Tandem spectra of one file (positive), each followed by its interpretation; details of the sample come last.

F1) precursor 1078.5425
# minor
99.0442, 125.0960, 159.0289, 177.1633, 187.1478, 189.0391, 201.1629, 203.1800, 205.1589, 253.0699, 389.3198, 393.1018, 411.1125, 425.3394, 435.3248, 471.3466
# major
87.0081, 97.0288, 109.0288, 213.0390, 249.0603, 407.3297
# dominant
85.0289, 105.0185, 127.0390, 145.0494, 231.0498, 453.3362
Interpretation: Likely formula C51H80O23 ([M+NH4]+, ion C51H84NO23+). RT = 315 s.
Peak formulas, by exact mass: m/z 471.3466 C30H47O4+ | m/z 453.3362 C30H45O3+ | m/z 435.3248 C30H43O2+ | m/z 411.1125 C15H23O13+ | m/z 407.3297 C29H43O+ | m/z 393.1018 C15H21O12+ | m/z 389.3198 C29H41+ | m/z 253.0699 C12H13O6+ | m/z 249.0603 C9H13O8+ | m/z 231.0498 C9H11O7+ | m/z 213.0390 C9H9O6+ | m/z 205.1589 C14H21O+ | m/z 203.1800 C15H23+ | m/z 201.1629 C15H21+ | m/z 189.0391 C7H9O6+ | m/z 187.1478 C14H19+ | m/z 177.1633 C13H21+ | m/z 159.0289 C6H7O5+ | m/z 145.0494 C6H9O4+ | m/z 127.0390 C6H7O3+ | m/z 125.0960 C8H13O+ | m/z 109.0288 C6H5O2+ | m/z 105.0185 C3H5O4+ | m/z 99.0442 C5H7O2+ | m/z 97.0288 C5H5O2+ | m/z 87.0081 C3H3O3+ | m/z 85.0289 C4H5O2+

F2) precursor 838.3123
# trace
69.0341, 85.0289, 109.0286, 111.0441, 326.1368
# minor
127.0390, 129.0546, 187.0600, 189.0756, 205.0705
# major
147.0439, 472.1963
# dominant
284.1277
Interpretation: Likely formula C39H51NO19 ([M+H]+, ion C39H52NO19+). RT = 315 s.
Peak formulas, by exact mass: m/z 472.1963 C25H30NO8+ | m/z 284.1277 C17H18NO3+ | m/z 205.0705 C8H13O6+ | m/z 189.0756 C8H13O5+ | m/z 187.0600 C8H11O5+ | m/z 147.0439 C9H7O2+ | m/z 129.0546 C6H9O3+ | m/z 127.0390 C6H7O3+

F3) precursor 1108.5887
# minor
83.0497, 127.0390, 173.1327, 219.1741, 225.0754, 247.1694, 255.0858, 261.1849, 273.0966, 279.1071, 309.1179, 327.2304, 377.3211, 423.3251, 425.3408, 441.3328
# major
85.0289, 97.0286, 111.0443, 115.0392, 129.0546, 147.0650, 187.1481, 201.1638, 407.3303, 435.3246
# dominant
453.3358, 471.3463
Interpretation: Likely formula C53H86O23 ([M+NH4]+, ion C53H90NO23+). RT = 317 s.
Peak formulas, by exact mass: m/z 471.3463 C30H47O4+ | m/z 453.3358 C30H45O3+ | m/z 435.3246 C30H43O2+ | m/z 425.3408 C29H45O2+ | m/z 423.3251 C29H43O2+ | m/z 407.3303 C29H43O+ | m/z 377.3211 C28H41+ | m/z 309.1179 C12H21O9+ | m/z 279.1071 C11H19O8+ | m/z 273.0966 C12H17O7+ | m/z 261.1849 C17H25O2+ | m/z 255.0858 C12H15O6+ | m/z 247.1694 C16H23O2+ | m/z 225.0754 C11H13O5+ | m/z 219.1741 C15H23O+ | m/z 201.1638 C15H21+ | m/z 187.1481 C14H19+ | m/z 173.1327 C13H17+ | m/z 147.0650 C6H11O4+ | m/z 129.0546 C6H9O3+ | m/z 127.0390 C6H7O3+ | m/z 115.0392 C5H7O3+ | m/z 111.0443 C6H7O2+ | m/z 97.0286 C5H5O2+ | m/z 85.0289 C4H5O2+ | m/z 83.0497 C5H7O+
Ranked candidates for C53H86O23 [M+NH4]+: CC1OC(OC2C(OC(=O)C34CCC(C)(C)CC3C3=CCC5C6(C)CC(O)C(OC7OC(CO)C(O)C(O)C7O)C(C)(CO)C6CCC5(C)C3(C)CC4)OC(CO)C(O)C2O)C(O)C(O)C1OC1OCC(O)C(O)C1O (12%) | other (88%)

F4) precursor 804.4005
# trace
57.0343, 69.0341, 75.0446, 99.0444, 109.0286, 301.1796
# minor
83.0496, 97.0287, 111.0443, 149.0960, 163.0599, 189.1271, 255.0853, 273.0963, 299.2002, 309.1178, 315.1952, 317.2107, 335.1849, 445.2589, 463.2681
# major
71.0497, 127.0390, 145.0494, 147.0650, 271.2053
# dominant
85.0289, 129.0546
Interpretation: Likely formula C38H58O17 ([M+NH4]+, ion C38H62NO17+). Likely class: Prenol lipids. RT = 318 s.
Peak formulas, by exact mass: m/z 463.2681 C26H39O7+ | m/z 445.2589 C26H37O6+ | m/z 335.1849 C19H27O5+ | m/z 317.2107 C20H29O3+ | m/z 315.1952 C20H27O3+ | m/z 309.1178 C12H21O9+ | m/z 299.2002 C20H27O2+ | m/z 273.0963 C12H17O7+ | m/z 271.2053 C19H27O+ | m/z 255.0853 C12H15O6+ | m/z 189.1271 C13H17O+ | m/z 163.0599 C6H11O5+ | m/z 149.0960 C10H13O+ | m/z 147.0650 C6H11O4+ | m/z 145.0494 C6H9O4+ | m/z 129.0546 C6H9O3+ | m/z 127.0390 C6H7O3+ | m/z 111.0443 C6H7O2+ | m/z 97.0287 C5H5O2+ | m/z 85.0289 C4H5O2+ | m/z 83.0496 C5H7O+ | m/z 71.0497 C4H7O+

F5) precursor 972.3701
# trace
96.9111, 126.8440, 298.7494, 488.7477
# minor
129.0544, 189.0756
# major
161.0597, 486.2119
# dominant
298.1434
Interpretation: Ion formula C44H62NO23+; adduct and structure open. Likely class: Organooxygen compounds. RT = 320 s.
Peak formulas, by exact mass: m/z 486.2119 C26H32NO8+ | m/z 298.1434 C18H20NO3+ | m/z 189.0756 C8H13O5+ | m/z 161.0597 C10H9O2+ | m/z 129.0544 C6H9O3+

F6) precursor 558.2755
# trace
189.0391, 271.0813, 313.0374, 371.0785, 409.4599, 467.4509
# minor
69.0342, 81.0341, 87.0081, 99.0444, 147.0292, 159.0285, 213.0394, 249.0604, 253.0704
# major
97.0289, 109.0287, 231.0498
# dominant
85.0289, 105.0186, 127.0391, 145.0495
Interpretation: Likely formula C23H40O14 ([M+NH4]+, ion C23H44NO14+). RT = 320 s.
Peak formulas, by exact mass: m/z 253.0704 C12H13O6+ | m/z 249.0604 C9H13O8+ | m/z 231.0498 C9H11O7+ | m/z 213.0394 C9H9O6+ | m/z 159.0285 C6H7O5+ | m/z 147.0292 C5H7O5+ | m/z 145.0495 C6H9O4+ | m/z 127.0391 C6H7O3+ | m/z 109.0287 C6H5O2+ | m/z 105.0186 C3H5O4+ | m/z 99.0444 C5H7O2+ | m/z 97.0289 C5H5O2+ | m/z 87.0081 C3H3O3+ | m/z 85.0289 C4H5O2+ | m/z 81.0341 C5H5O+ | m/z 69.0342 C4H5O+

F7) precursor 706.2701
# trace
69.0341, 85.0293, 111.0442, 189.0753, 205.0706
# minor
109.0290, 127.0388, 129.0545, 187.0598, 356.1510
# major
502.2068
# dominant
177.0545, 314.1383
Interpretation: Likely formula C34H43NO15 ([M+H]+, ion C34H44NO15+). RT = 320 s.
Peak formulas, by exact mass: m/z 502.2068 C26H32NO9+ | m/z 356.1510 C20H22NO5+ | m/z 314.1383 C18H20NO4+ | m/z 187.0598 C8H11O5+ | m/z 177.0545 C10H9O3+ | m/z 129.0545 C6H9O3+ | m/z 127.0388 C6H7O3+ | m/z 109.0290 C6H5O2+

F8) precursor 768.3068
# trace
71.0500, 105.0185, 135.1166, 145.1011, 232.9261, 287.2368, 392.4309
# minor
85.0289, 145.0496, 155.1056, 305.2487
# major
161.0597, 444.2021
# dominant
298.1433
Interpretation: Likely formula C36H49NO17 ([M+H]+, ion C36H50NO17+). RT = 321 s.
Peak formulas, by exact mass: m/z 444.2021 C24H30NO7+ | m/z 305.2487 C20H33O2+ | m/z 298.1433 C18H20NO3+ | m/z 161.0597 C10H9O2+ | m/z 145.0496 C6H9O4+ | m/z 85.0289 C4H5O2+

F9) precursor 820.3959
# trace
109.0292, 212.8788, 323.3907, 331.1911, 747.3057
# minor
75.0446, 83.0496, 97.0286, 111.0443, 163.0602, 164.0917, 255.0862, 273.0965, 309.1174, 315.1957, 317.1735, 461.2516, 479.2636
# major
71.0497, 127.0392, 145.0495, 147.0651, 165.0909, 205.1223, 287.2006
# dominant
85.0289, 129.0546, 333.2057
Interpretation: Likely formula C38H58O18 ([M+NH4]+, ion C38H62NO18+). RT = 322 s.
Peak formulas, by exact mass: m/z 479.2636 C26H39O8+ | m/z 461.2516 C26H37O7+ | m/z 333.2057 C20H29O4+ | m/z 317.1735 C19H25O4+ | m/z 315.1957 C20H27O3+ | m/z 309.1174 C12H21O9+ | m/z 287.2006 C19H27O2+ | m/z 273.0965 C12H17O7+ | m/z 255.0862 C12H15O6+ | m/z 205.1223 C13H17O2+ | m/z 165.0909 C10H13O2+ | m/z 164.0917 C6H14NO4+ | m/z 163.0602 C6H11O5+ | m/z 147.0651 C6H11O4+ | m/z 145.0495 C6H9O4+ | m/z 129.0546 C6H9O3+ | m/z 127.0392 C6H7O3+ | m/z 111.0443 C6H7O2+ | m/z 97.0286 C5H5O2+ | m/z 85.0289 C4H5O2+ | m/z 83.0496 C5H7O+ | m/z 75.0446 C3H7O2+ | m/z 71.0497 C4H7O+

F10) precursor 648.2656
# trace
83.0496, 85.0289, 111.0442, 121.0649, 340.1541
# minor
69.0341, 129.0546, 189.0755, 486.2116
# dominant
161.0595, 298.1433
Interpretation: Likely formula C32H41NO13 ([M+H]+, ion C32H42NO13+). RT = 323 s.
Peak formulas, by exact mass: m/z 486.2116 C26H32NO8+ | m/z 298.1433 C18H20NO3+ | m/z 189.0755 C8H13O5+ | m/z 161.0595 C10H9O2+ | m/z 129.0546 C6H9O3+ | m/z 69.0341 C4H5O+

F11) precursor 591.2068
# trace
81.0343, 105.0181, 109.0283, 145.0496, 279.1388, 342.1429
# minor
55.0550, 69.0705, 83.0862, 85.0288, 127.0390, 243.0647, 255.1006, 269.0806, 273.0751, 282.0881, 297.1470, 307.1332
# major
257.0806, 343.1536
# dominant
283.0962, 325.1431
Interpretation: Ion formula probably C29H35O13+. RT = 326 s.
Peak formulas, by exact mass: m/z 343.1536 C20H23O5+ | m/z 325.1431 C20H21O4+ | m/z 307.1332 C20H19O3+ | m/z 283.0962 C17H15O4+ | m/z 273.0751 C15H13O5+ | m/z 269.0806 C16H13O4+ | m/z 257.0806 C15H13O4+ | m/z 255.1006 C16H15O3+ | m/z 243.0647 C14H11O4+ | m/z 127.0390 C6H7O3+ | m/z 85.0288 C4H5O2+ | m/z 83.0862 C6H11+ | m/z 69.0705 C5H9+ | m/z 55.0550 C4H7+

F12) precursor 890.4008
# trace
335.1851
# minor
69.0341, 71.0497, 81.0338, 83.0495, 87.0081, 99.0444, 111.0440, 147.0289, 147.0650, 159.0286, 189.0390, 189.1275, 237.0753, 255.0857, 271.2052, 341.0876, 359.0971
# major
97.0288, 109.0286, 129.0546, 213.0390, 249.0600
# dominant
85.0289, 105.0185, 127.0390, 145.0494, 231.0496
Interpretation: Likely formula C41H60O20 ([M+NH4]+, ion C41H64NO20+). RT = 327 s.
Peak formulas, by exact mass: m/z 359.0971 C15H19O10+ | m/z 341.0876 C15H17O9+ | m/z 271.2052 C19H27O+ | m/z 255.0857 C12H15O6+ | m/z 249.0600 C9H13O8+ | m/z 237.0753 C12H13O5+ | m/z 231.0496 C9H11O7+ | m/z 213.0390 C9H9O6+ | m/z 189.1275 C13H17O+ | m/z 189.0390 C7H9O6+ | m/z 159.0286 C6H7O5+ | m/z 147.0650 C6H11O4+ | m/z 147.0289 C5H7O5+ | m/z 145.0494 C6H9O4+ | m/z 129.0546 C6H9O3+ | m/z 127.0390 C6H7O3+ | m/z 111.0440 C6H7O2+ | m/z 109.0286 C6H5O2+ | m/z 105.0185 C3H5O4+ | m/z 99.0444 C5H7O2+ | m/z 97.0288 C5H5O2+ | m/z 87.0081 C3H3O3+ | m/z 85.0289 C4H5O2+ | m/z 83.0495 C5H7O+ | m/z 81.0338 C5H5O+ | m/z 71.0497 C4H7O+ | m/z 69.0341 C4H5O+

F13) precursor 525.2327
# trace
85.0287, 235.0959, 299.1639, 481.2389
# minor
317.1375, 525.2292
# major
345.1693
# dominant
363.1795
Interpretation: Likely formula C26H36O11 ([M+H]+, ion C26H37O11+). RT = 327 s.
Peak formulas, by exact mass: m/z 525.2292 C26H37O11+ precursor | m/z 363.1795 C20H27O6+ | m/z 345.1693 C20H25O5+ | m/z 317.1375 C18H21O5+
Ranked candidates for C26H36O11 [M+H]+: Gibberellin A38 glucosyl ester, C=C1CC23CC1(O)CCC2C12CCC(O)C(C)(C(=O)OC1)C2C3C(=O)OC1OC(CO)C(O)C(O)C1O (11%) | other (89%)

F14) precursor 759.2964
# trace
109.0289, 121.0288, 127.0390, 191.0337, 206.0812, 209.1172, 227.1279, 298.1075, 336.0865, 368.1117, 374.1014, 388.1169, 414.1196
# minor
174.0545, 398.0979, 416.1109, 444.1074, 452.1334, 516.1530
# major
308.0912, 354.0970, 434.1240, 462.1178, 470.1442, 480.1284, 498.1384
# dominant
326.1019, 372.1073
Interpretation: No annotation. RT = 327 s

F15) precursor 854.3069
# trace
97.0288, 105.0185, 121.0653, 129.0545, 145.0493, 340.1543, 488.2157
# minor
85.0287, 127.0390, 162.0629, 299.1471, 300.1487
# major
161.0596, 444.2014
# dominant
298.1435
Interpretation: Ion formula C39H52NO20+; adduct and structure open. RT = 329 s.
Peak formulas, by exact mass: m/z 444.2014 C24H30NO7+ | m/z 298.1435 C18H20NO3+ | m/z 161.0596 C10H9O2+ | m/z 127.0390 C6H7O3+ | m/z 85.0287 C4H5O2+

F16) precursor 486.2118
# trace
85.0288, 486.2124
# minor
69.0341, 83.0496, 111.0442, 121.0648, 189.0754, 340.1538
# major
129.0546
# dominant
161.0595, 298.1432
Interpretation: Likely formula C26H31NO8 ([M+H]+, ion C26H32NO8+). RT = 331 s.
Peak formulas, by exact mass: m/z 486.2124 C26H32NO8+ precursor | m/z 340.1538 C20H22NO4+ | m/z 298.1432 C18H20NO3+ | m/z 189.0754 C8H13O5+ | m/z 161.0595 C10H9O2+ | m/z 129.0546 C6H9O3+ | m/z 121.0648 C8H9O+ | m/z 111.0442 C6H7O2+ | m/z 83.0496 C5H7O+ | m/z 69.0341 C4H5O+
Ranked candidates for C26H31NO8 [M+H]+: COc1ccc(C=CC(=O)NCCc2ccc(OC3OC(C)C(OC(C)=O)C(O)C3O)cc2)cc1 (in silico) (16%) | other (84%)

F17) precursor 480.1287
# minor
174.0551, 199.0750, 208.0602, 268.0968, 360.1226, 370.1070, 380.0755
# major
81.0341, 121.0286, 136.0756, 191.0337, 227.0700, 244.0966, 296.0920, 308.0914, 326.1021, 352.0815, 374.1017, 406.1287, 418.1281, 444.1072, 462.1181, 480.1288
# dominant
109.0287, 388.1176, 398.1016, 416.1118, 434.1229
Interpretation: Likely formula C25H21NO9 ([M+H]+, ion C25H22NO9+). RT = 332 s.
Peak formulas, by exact mass: m/z 480.1288 C25H22NO9+ precursor | m/z 462.1181 C25H20NO8+ loss of H2O | m/z 444.1072 C25H18NO7+ loss of 2 H2O | m/z 434.1229 C24H20NO7+ loss of CH2O2 | m/z 418.1281 C24H20NO6+ loss of CH2O3 | m/z 416.1118 C24H18NO6+ loss of CH2O2 + H2O | m/z 406.1287 C23H20NO6+ loss of C2H2O3 | m/z 398.1016 C24H16NO5+ loss of CH6O4 | m/z 388.1176 C23H18NO5+ loss of C2H4O4 | m/z 380.0755 C20H14NO7+ | m/z 374.1017 C22H16NO5+ | m/z 370.1070 C23H16NO4+ | m/z 360.1226 C22H18NO4+ | m/z 352.0815 C19H14NO6+ | m/z 326.1021 C18H16NO5+ | m/z 308.0914 C18H14NO4+ | m/z 296.0920 C17H14NO4+ | m/z 268.0968 C16H14NO3+ | m/z 244.0966 C14H14NO3+ | m/z 227.0700 C14H11O3+ | m/z 208.0602 C10H10NO4+ | m/z 199.0750 C13H11O2+ | m/z 191.0337 C10H7O4+ | m/z 174.0551 C10H8NO2+ | m/z 136.0756 C8H10NO+ | m/z 121.0286 C7H5O2+ | m/z 109.0287 C6H5O2+ | m/z 81.0341 C5H5O+

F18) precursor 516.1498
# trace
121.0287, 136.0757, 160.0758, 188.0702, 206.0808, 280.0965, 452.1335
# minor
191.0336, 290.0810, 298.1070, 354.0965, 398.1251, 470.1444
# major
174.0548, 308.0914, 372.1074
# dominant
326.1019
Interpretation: Ion formula C25H26NO11+; adduct and structure open. RT = 332 s.
Peak formulas, by exact mass: m/z 470.1444 C24H24NO9+ loss of CH2O2 | m/z 398.1251 C21H20NO7+ | m/z 372.1074 C19H18NO7+ | m/z 354.0965 C19H16NO6+ | m/z 326.1019 C18H16NO5+ | m/z 308.0914 C18H14NO4+ | m/z 298.1070 C17H16NO4+ | m/z 290.0810 C18H12NO3+ | m/z 191.0336 C10H7O4+ | m/z 174.0548 C10H8NO2+

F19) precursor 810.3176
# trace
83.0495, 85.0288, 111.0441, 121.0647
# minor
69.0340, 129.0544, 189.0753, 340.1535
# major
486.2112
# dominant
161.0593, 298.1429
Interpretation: Likely formula C38H51NO18 ([M+H]+, ion C38H52NO18+). Likely class: Organooxygen compounds. RT = 335 s.
Peak formulas, by exact mass: m/z 486.2112 C26H32NO8+ | m/z 340.1535 C20H22NO4+ | m/z 298.1429 C18H20NO3+ | m/z 189.0753 C8H13O5+ | m/z 161.0593 C10H9O2+ | m/z 129.0544 C6H9O3+ | m/z 69.0340 C4H5O+

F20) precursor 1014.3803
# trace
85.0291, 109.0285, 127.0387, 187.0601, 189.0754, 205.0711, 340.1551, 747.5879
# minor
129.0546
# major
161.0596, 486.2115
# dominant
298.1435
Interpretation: Likely formula C46H63NO24 ([M+H]+, ion C46H64NO24+). RT = 338 s.
Peak formulas, by exact mass: m/z 486.2115 C26H32NO8+ | m/z 298.1435 C18H20NO3+ | m/z 161.0596 C10H9O2+ | m/z 129.0546 C6H9O3+

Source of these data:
Species: Teucrium scorodonia
Instrument: Orbitrap Fusion
Setting: botanical garden, adult live plants
Material: stem
Study: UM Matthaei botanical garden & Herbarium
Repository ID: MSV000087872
